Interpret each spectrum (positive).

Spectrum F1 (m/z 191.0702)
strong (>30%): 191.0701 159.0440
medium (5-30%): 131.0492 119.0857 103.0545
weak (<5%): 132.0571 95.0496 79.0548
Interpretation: Ion formula C11H11O3+; adduct and structure open. Confidence 1.00. RT = 4.1 min.
Assigned peaks: 95.0496 C6H7O+ | 103.0545 C8H7+ | 119.0857 C9H11+ | 131.0492 C9H7O+ | 159.0440 C10H7O2+ | 191.0701 C11H11O3+ (precursor)

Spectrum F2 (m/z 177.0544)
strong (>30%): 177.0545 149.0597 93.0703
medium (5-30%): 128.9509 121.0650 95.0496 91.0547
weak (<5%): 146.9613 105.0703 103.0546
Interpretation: Ion formula C10H9O3+; adduct and structure open. Likely class: Benzofurans. Confidence 1.00. RT = 4.1 min.
Assigned peaks: 91.0547 C7H7+ | 93.0703 C7H9+ | 95.0496 C6H7O+ | 121.0650 C8H9O+ | 149.0597 C9H9O2+ | 177.0545 C10H9O3+ (precursor)

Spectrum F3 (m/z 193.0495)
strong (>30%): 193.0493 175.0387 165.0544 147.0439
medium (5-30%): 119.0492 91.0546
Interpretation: Ion formula C10H9O4+; adduct and structure open. Confidence 1.00. RT = 4.4 min.
Assigned peaks: 91.0546 C7H7+ | 119.0492 C8H7O+ | 147.0439 C9H7O2+ | 165.0544 C9H9O3+ | 175.0387 C10H7O3+ | 193.0493 C10H9O4+ (precursor)

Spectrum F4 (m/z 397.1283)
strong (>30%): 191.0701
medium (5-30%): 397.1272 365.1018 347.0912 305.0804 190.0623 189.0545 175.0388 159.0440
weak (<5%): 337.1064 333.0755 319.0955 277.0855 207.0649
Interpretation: Ion formula C22H21O7+; adduct and structure open. Confidence 0.97. RT = 4.3 min.
Assigned peaks: 159.0440 C10H7O2+ | 175.0388 C10H7O3+ | 189.0545 C11H9O3+ | 190.0623 C11H10O3+• | 191.0701 C11H11O3+ | 333.0755 C20H13O5+ | 347.0912 C21H15O5+ | 365.1018 C21H17O6+ | 397.1272 C22H21O7+ (precursor)
Ranked candidates for C22H20O7 [M+H]+: Preussomerin YT2, COC1CCC23Oc4cccc5c4C(Oc4ccc(O)c1c42)(O3)C(OC)CC5=O, p=0.14 | COC(=O)C1=COC2OC3C(=Cc4ccc(C)c(OC)c4)C(=O)OC34C=CC1C24, p=0.03 | other, p=0.83

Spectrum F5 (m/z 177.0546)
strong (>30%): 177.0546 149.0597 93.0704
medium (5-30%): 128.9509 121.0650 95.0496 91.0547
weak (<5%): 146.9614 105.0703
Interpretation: Ion formula C10H9O3+; adduct and structure open. Likely class: Benzofurans. Possibly formed in the source. Confidence 1.00. RT = 4.2 min.
Assigned peaks: 91.0547 C7H7+ | 93.0704 C7H9+ | 95.0496 C6H7O+ | 121.0650 C8H9O+ | 149.0597 C9H9O2+ | 177.0546 C10H9O3+ (precursor)

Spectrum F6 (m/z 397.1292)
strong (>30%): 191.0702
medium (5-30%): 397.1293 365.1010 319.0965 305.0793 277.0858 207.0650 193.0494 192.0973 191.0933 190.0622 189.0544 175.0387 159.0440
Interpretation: Ion formula C22H21O7+; adduct and structure open. Confidence 0.97. RT = 4.5 min.
Assigned peaks: 159.0440 C10H7O2+ | 175.0387 C10H7O3+ | 189.0544 C11H9O3+ | 190.0622 C11H10O3+• | 191.0702 C11H11O3+ | 193.0494 C10H9O4+ | 207.0650 C11H11O4+ | 277.0858 C18H13O3+ | 319.0965 C20H15O4+ | 397.1293 C22H21O7+ (precursor)
Ranked candidates for C22H20O7 [M+H]+: Preussomerin YT2, COC1CCC23Oc4cccc5c4C(Oc4ccc(O)c1c42)(O3)C(OC)CC5=O, p=0.13 | COC(=O)C1=COC2OC3C(=Cc4ccc(C)c(OC)c4)C(=O)OC34C=CC1C24, p=0.03 | other, p=0.84

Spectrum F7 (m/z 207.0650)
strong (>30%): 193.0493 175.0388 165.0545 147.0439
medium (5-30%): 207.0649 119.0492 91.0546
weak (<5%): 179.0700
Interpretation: Ion formula C11H11O4+; adduct and structure open. Confidence 1.00. RT = 4.1 min.
Assigned peaks: 91.0546 C7H7+ | 119.0492 C8H7O+ | 147.0439 C9H7O2+ | 165.0545 C9H9O3+ | 175.0388 C10H7O3+ | 179.0700 C10H11O3+ | 193.0493 C10H9O4+ | 207.0649 C11H11O4+ (precursor)

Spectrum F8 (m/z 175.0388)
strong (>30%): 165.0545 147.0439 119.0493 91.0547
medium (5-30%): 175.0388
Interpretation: Ion formula C10H7O3+; adduct and structure open. Confidence 1.00. RT = 4.5 min.
Assigned peaks: 91.0547 C7H7+ | 119.0493 C8H7O+ | 147.0439 C9H7O2+ | 175.0388 C10H7O3+ (precursor)

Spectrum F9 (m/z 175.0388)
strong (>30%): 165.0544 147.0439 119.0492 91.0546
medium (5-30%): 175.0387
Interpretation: Ion formula C10H7O3+; adduct and structure open. Confidence 1.00. RT = 4.4 min.
Assigned peaks: 91.0546 C7H7+ | 119.0492 C8H7O+ | 147.0439 C9H7O2+ | 175.0387 C10H7O3+ (precursor)

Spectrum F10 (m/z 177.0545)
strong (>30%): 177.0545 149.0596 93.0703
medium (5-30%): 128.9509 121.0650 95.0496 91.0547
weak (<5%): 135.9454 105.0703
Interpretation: Ion formula C10H9O3+; adduct and structure open. Likely class: Benzofurans. Confidence 1.00. RT = 4.3 min.
Assigned peaks: 91.0547 C7H7+ | 93.0703 C7H9+ | 95.0496 C6H7O+ | 121.0650 C8H9O+ | 149.0596 C9H9O2+ | 177.0545 C10H9O3+ (precursor)

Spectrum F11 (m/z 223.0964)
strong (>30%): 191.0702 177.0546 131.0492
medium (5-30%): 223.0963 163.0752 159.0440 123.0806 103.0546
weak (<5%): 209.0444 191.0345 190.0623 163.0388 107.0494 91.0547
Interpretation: Ion formula C12H15O4+; adduct and structure open. Confidence 1.00. RT = 4.2 min.
Assigned peaks: 103.0546 C8H7+ | 123.0806 C8H11O+ | 131.0492 C9H7O+ | 159.0440 C10H7O2+ | 163.0752 C10H11O2+ | 177.0546 C10H9O3+ | 191.0702 C11H11O3+ | 223.0963 C12H15O4+ (precursor)

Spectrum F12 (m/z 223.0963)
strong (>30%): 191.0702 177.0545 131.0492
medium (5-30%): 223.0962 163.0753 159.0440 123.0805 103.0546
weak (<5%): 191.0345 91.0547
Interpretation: Ion formula C12H15O4+; adduct and structure open. Confidence 1.00. RT = 4.3 min.
Assigned peaks: 103.0546 C8H7+ | 123.0805 C8H11O+ | 131.0492 C9H7O+ | 159.0440 C10H7O2+ | 163.0753 C10H11O2+ | 177.0545 C10H9O3+ | 191.0702 C11H11O3+ | 223.0962 C12H15O4+ (precursor)

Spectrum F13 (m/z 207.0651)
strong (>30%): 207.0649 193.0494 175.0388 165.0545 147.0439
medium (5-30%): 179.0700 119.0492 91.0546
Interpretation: Ion formula C11H11O4+; adduct and structure open. Possibly formed in the source. Confidence 1.00. RT = 4.5 min.
Assigned peaks: 91.0546 C7H7+ | 119.0492 C8H7O+ | 147.0439 C9H7O2+ | 165.0545 C9H9O3+ | 175.0388 C10H7O3+ | 179.0700 C10H11O3+ | 193.0494 C10H9O4+ | 207.0649 C11H11O4+ (precursor)

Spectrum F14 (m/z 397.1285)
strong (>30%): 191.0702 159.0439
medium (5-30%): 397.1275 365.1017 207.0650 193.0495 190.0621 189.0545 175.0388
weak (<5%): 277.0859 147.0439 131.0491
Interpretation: Ion formula C22H21O7+; adduct and structure open. Confidence 0.97. RT = 4.2 min.
Assigned peaks: 159.0439 C10H7O2+ | 175.0388 C10H7O3+ | 189.0545 C11H9O3+ | 190.0621 C11H10O3+• | 191.0702 C11H11O3+ | 193.0495 C10H9O4+ | 207.0650 C11H11O4+ | 365.1017 C21H17O6+ | 397.1275 C22H21O7+ (precursor)
Ranked candidates for C22H20O7 [M+H]+: Preussomerin YT2, COC1CCC23Oc4cccc5c4C(Oc4ccc(O)c1c42)(O3)C(OC)CC5=O, p=0.14 | COC(=O)C1=COC2OC3C(=Cc4ccc(C)c(OC)c4)C(=O)OC34C=CC1C24, p=0.03 | other, p=0.83

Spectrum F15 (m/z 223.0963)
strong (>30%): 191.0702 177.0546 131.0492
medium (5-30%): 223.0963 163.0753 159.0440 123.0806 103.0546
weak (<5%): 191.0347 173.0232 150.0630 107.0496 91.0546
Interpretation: Ion C12H15O4+, likely [M+H]+ of C12H14O4; structure open. Confidence 0.91. RT = 4.3 min.
Assigned peaks: 103.0546 C8H7+ | 123.0806 C8H11O+ | 131.0492 C9H7O+ | 159.0440 C10H7O2+ | 163.0753 C10H11O2+ | 177.0546 C10H9O3+ | 191.0702 C11H11O3+ | 223.0963 C12H15O4+ (precursor)
Ranked candidates for C12H14O4 [M+H]+: dimethyl 2-benzylpropanedioate, COC(=O)C(Cc1ccccc1)C(=O)OC, p=0.06 | dimethyl 3,3a,6,6a-tetrahydropentalene-1,4-dicarboxylate, COC(=O)C1=CCC2C(C(=O)OC)=CCC12, p=0.04 | other, p=0.90

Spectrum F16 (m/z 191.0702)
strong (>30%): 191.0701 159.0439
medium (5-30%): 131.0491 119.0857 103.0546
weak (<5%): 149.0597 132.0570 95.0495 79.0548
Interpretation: Ion formula C11H11O3+; adduct and structure open. Confidence 1.00. RT = 4.0 min.
Assigned peaks: 95.0495 C6H7O+ | 103.0546 C8H7+ | 119.0857 C9H11+ | 131.0491 C9H7O+ | 159.0439 C10H7O2+ | 191.0701 C11H11O3+ (precursor)

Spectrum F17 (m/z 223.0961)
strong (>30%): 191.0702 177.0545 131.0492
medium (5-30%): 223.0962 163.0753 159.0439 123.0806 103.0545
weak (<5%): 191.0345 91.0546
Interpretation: Ion formula C12H15O4+; adduct and structure open. Confidence 1.00. RT = 4.0 min.
Assigned peaks: 103.0545 C8H7+ | 123.0806 C8H11O+ | 131.0492 C9H7O+ | 159.0439 C10H7O2+ | 163.0753 C10H11O2+ | 177.0545 C10H9O3+ | 191.0702 C11H11O3+ | 223.0962 C12H15O4+ (precursor)

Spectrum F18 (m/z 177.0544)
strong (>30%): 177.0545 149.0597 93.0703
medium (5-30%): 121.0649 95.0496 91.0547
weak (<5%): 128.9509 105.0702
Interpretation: Ion formula C10H9O3+; adduct and structure open. Confidence 1.00. RT = 4.0 min.
Assigned peaks: 91.0547 C7H7+ | 93.0703 C7H9+ | 95.0496 C6H7O+ | 121.0649 C8H9O+ | 149.0597 C9H9O2+ | 177.0545 C10H9O3+ (precursor)

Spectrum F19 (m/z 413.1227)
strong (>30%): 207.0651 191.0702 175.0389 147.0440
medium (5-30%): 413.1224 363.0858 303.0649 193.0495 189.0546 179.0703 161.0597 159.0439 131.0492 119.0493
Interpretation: Ion formula C22H21O8+; adduct and structure open. Confidence 0.98. RT = 4.4 min.
Assigned peaks: 119.0493 C8H7O+ | 131.0492 C9H7O+ | 147.0440 C9H7O2+ | 159.0439 C10H7O2+ | 161.0597 C10H9O2+ | 175.0389 C10H7O3+ | 179.0703 C10H11O3+ | 189.0546 C11H9O3+ | 191.0702 C11H11O3+ | 193.0495 C10H9O4+ | 207.0651 C11H11O4+ | 303.0649 C19H11O4+ | 413.1224 C22H21O8+ (precursor)

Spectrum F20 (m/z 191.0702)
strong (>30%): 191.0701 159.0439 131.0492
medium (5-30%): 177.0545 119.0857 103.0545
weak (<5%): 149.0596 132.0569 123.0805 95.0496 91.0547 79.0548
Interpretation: Ion formula C11H11O3+; adduct and structure open. Confidence 1.00. RT = 4.4 min.
Assigned peaks: 95.0496 C6H7O+ | 103.0545 C8H7+ | 119.0857 C9H11+ | 131.0492 C9H7O+ | 159.0439 C10H7O2+ | 177.0545 C10H9O3+ | 191.0701 C11H11O3+ (precursor)

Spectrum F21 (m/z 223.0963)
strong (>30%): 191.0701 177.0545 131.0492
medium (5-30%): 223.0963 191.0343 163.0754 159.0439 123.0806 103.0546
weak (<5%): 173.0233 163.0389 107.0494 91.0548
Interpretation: Ion C12H15O4+, likely [M+H]+ of C12H14O4; structure open. Confidence 0.91. RT = 4.1 min.
Assigned peaks: 103.0546 C8H7+ | 123.0806 C8H11O+ | 131.0492 C9H7O+ | 159.0439 C10H7O2+ | 163.0389 C9H7O3+ | 163.0754 C10H11O2+ | 177.0545 C10H9O3+ | 191.0701 C11H11O3+ | 223.0963 C12H15O4+ (precursor)
Ranked candidates for C12H14O4 [M+H]+: dimethyl 2-benzylpropanedioate, COC(=O)C(Cc1ccccc1)C(=O)OC, p=0.06 | dimethyl 3,3a,6,6a-tetrahydropentalene-1,4-dicarboxylate, COC(=O)C1=CCC2C(C(=O)OC)=CCC12, p=0.04 | other, p=0.90

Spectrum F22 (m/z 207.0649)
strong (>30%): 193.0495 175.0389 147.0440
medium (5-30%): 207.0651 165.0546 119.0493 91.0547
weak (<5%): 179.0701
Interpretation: Ion formula C11H11O4+; adduct and structure open. Possibly formed in the source. Confidence 1.00. RT = 4.4 min.
Assigned peaks: 91.0547 C7H7+ | 119.0493 C8H7O+ | 147.0440 C9H7O2+ | 165.0546 C9H9O3+ | 175.0389 C10H7O3+ | 179.0701 C10H11O3+ | 193.0495 C10H9O4+ | 207.0651 C11H11O4+ (precursor)

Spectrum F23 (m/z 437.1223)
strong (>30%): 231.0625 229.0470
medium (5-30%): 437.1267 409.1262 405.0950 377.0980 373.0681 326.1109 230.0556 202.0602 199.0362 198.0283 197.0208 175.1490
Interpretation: Ion C22H22NaO8+, likely [M+Na]+ of C22H22O8; structure open. Confidence 0.93. RT = 4.2 min.
Assigned peaks: 197.0208 C10H6NaO3+ | 198.0283 C10H7NaO3+• | 199.0362 C10H8NaO3+ | 229.0470 C11H10NaO4+ | 231.0625 C11H12NaO4+ | 405.0950 C21H18NaO7+ | 409.1262 C21H22NaO7+ | 437.1267 C22H22NaO8+ (precursor)

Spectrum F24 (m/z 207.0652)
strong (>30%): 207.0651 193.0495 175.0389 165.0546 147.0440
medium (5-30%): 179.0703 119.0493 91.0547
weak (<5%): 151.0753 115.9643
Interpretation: Ion formula C11H11O4+; adduct and structure open. Confidence 1.00. RT = 4.2 min.
Assigned peaks: 91.0547 C7H7+ | 119.0493 C8H7O+ | 147.0440 C9H7O2+ | 151.0753 C9H11O2+ | 165.0546 C9H9O3+ | 175.0389 C10H7O3+ | 179.0703 C10H11O3+ | 193.0495 C10H9O4+ | 207.0651 C11H11O4+ (precursor)

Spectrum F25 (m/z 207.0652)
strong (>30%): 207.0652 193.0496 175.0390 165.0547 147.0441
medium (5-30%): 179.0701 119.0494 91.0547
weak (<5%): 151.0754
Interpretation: Ion formula C11H11O4+; adduct and structure open. Confidence 1.00. RT = 4.2 min.
Assigned peaks: 91.0547 C7H7+ | 119.0494 C8H7O+ | 147.0441 C9H7O2+ | 151.0754 C9H11O2+ | 165.0547 C9H9O3+ | 175.0390 C10H7O3+ | 179.0701 C10H11O3+ | 193.0496 C10H9O4+ | 207.0652 C11H11O4+ (precursor)

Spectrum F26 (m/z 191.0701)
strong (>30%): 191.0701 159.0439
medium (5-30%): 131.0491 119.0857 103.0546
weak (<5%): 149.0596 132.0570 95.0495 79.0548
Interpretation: Ion formula C11H11O3+; adduct and structure open. Confidence 1.00. RT = 4.2 min.
Assigned peaks: 95.0495 C6H7O+ | 103.0546 C8H7+ | 119.0857 C9H11+ | 131.0491 C9H7O+ | 159.0439 C10H7O2+ | 191.0701 C11H11O3+ (precursor)

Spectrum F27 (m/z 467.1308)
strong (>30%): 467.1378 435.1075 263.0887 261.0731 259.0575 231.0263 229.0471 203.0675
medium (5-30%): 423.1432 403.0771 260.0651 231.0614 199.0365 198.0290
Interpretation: Ion C23H24NaO9+, likely [M+Na]+ of C23H24O9; structure open. Confidence 0.96. RT = 4.5 min.
Assigned peaks: 199.0365 C10H8NaO3+ | 203.0675 C10H12NaO3+ | 229.0471 C11H10NaO4+ | 231.0263 C10H8NaO5+ | 259.0575 C12H12NaO5+ | 261.0731 C12H14NaO5+ | 263.0887 C12H16NaO5+ | 423.1432 C22H24NaO7+ | 435.1075 C22H20NaO8+ | 467.1378 C23H24NaO9+ (precursor)

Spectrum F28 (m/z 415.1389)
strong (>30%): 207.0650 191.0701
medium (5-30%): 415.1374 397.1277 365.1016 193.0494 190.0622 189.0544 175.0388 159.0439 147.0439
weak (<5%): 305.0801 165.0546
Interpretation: Ion formula C22H23O8+; adduct and structure open. Confidence 1.00. RT = 4.2 min.
Assigned peaks: 147.0439 C9H7O2+ | 159.0439 C10H7O2+ | 165.0546 C9H9O3+ | 175.0388 C10H7O3+ | 189.0544 C11H9O3+ | 191.0701 C11H11O3+ | 193.0494 C10H9O4+ | 207.0650 C11H11O4+ | 365.1016 C21H17O6+ | 397.1277 C22H21O7+ | 415.1374 C22H23O8+ (precursor)

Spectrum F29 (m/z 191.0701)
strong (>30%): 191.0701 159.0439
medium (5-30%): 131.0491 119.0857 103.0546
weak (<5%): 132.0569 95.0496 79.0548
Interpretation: Ion formula C11H11O3+; adduct and structure open. Confidence 1.00. RT = 4.3 min.
Assigned peaks: 95.0496 C6H7O+ | 103.0546 C8H7+ | 119.0857 C9H11+ | 131.0491 C9H7O+ | 159.0439 C10H7O2+ | 191.0701 C11H11O3+ (precursor)

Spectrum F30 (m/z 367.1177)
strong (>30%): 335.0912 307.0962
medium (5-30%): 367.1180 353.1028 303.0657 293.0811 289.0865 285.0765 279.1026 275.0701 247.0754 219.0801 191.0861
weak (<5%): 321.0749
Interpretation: Ion formula C21H19O6+; adduct and structure open. Confidence 1.00. RT = 4.2 min.
Assigned peaks: 191.0861 C15H11+ | 219.0801 C16H11O+ | 247.0754 C17H11O2+ | 275.0701 C18H11O3+ | 279.1026 C18H15O3+ | 285.0765 C16H13O5+ | 289.0865 C19H13O3+ | 293.0811 C18H13O4+ | 303.0657 C19H11O4+ | 307.0962 C19H15O4+ | 335.0912 C20H15O5+ | 353.1028 C20H17O6+ | 367.1180 C21H19O6+ (precursor)

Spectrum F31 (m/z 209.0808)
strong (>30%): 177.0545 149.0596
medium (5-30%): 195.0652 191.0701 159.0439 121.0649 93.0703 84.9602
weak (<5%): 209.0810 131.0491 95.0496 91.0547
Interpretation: Ion formula C11H13O4+; adduct and structure open. Confidence 1.00. RT = 4.0 min.
Assigned peaks: 91.0547 C7H7+ | 93.0703 C7H9+ | 121.0649 C8H9O+ | 149.0596 C9H9O2+ | 159.0439 C10H7O2+ | 177.0545 C10H9O3+ | 191.0701 C11H11O3+ | 195.0652 C10H11O4+ | 209.0810 C11H13O4+ (precursor)

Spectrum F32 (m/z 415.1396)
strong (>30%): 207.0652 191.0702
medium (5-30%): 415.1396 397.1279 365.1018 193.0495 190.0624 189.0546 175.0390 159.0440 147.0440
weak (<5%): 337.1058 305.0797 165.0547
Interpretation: Ion formula C22H23O8+; adduct and structure open. Confidence 1.00. RT = 4.1 min.
Assigned peaks: 147.0440 C9H7O2+ | 159.0440 C10H7O2+ | 165.0547 C9H9O3+ | 175.0390 C10H7O3+ | 189.0546 C11H9O3+ | 191.0702 C11H11O3+ | 193.0495 C10H9O4+ | 207.0652 C11H11O4+ | 365.1018 C21H17O6+ | 397.1279 C22H21O7+ | 415.1396 C22H23O8+ (precursor)

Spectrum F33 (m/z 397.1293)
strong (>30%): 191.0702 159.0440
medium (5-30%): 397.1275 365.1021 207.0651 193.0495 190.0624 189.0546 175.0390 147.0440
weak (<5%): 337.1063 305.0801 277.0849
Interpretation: Ion formula C22H21O7+; adduct and structure open. Confidence 0.97. RT = 4.1 min.
Assigned peaks: 147.0440 C9H7O2+ | 159.0440 C10H7O2+ | 175.0390 C10H7O3+ | 189.0546 C11H9O3+ | 190.0624 C11H10O3+• | 191.0702 C11H11O3+ | 193.0495 C10H9O4+ | 207.0651 C11H11O4+ | 365.1021 C21H17O6+ | 397.1275 C22H21O7+ (precursor)
Ranked candidates for C22H20O7 [M+H]+: Preussomerin YT2, COC1CCC23Oc4cccc5c4C(Oc4ccc(O)c1c42)(O3)C(OC)CC5=O, p=0.13 | COC(=O)C1=COC2OC3C(=Cc4ccc(C)c(OC)c4)C(=O)OC34C=CC1C24, p=0.03 | other, p=0.84

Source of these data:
Species: Stachytarpheta cayennensis
Instrument: Q Exactive
Preparation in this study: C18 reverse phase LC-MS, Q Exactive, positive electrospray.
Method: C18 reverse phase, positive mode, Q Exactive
Extract: methanol-water (4:1)
Latitude and longitude as deposited: 21.63 N, 158.04 W
Material: plant
Project: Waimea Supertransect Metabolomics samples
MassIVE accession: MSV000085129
